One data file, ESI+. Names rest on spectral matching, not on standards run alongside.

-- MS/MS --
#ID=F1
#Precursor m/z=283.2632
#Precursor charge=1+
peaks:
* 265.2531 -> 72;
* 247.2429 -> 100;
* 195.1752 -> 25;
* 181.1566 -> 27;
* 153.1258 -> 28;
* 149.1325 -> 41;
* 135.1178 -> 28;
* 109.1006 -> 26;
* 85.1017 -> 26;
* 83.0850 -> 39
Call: Ion formula C18H35O2+; adduct and structure open. Eluted at 6.4 min.

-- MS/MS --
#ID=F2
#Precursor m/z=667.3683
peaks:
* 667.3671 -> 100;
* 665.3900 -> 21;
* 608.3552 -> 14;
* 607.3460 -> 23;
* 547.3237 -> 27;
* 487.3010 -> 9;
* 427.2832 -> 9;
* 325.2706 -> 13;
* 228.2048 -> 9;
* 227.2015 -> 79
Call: No confident match or formula. Eluted at 6.6 min.

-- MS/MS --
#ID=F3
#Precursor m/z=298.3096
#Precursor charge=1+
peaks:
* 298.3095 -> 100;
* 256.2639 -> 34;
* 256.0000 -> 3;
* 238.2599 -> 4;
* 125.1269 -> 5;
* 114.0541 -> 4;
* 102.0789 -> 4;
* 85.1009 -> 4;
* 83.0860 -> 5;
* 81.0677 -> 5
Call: Ion C19H40NO+, likely [M+H]+ of C19H39NO; structure open. Eluted at 7.9 min.
Structure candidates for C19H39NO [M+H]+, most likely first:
- 2-hexyl-N-propan-2-yldecanamide, CCCCCCCCC(CCCCCC)C(=O)NC(C)C, p=0.17
- Hexadecanoic acid propylamide, CCCCCCCCCCCCCCCC(=O)NCCC, p=0.11
- 2-heptyl-N-propan-2-ylnonanamide, CCCCCCCC(CCCCCCC)C(=O)NC(C)C, p=0.09
- other, p=0.63

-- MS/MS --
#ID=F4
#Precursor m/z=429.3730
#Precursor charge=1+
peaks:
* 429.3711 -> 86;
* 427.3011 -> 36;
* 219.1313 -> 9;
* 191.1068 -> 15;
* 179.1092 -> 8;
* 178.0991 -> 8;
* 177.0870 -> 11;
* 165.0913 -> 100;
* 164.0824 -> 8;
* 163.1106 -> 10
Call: Ion formula C29H49O2+; adduct and structure open. Eluted at 9.7 min.

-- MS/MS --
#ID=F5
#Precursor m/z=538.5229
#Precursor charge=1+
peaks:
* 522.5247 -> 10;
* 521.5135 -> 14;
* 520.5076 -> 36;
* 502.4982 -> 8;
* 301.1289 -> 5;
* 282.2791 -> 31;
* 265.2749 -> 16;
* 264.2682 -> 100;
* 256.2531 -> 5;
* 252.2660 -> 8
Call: [M+H]+ of C34H67NO3. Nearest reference: Cer 18:1;O2/16:0; the fit is partial. Class: ceramide. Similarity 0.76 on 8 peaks. Eluted at 9.9 min.

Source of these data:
Sample origin: Homo sapiens
Mass spectrometer: maXis
Study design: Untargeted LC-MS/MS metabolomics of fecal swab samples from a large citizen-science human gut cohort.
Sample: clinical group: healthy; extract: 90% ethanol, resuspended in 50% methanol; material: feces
Data set: AmericanGut3K dataset
Tags: Fecal
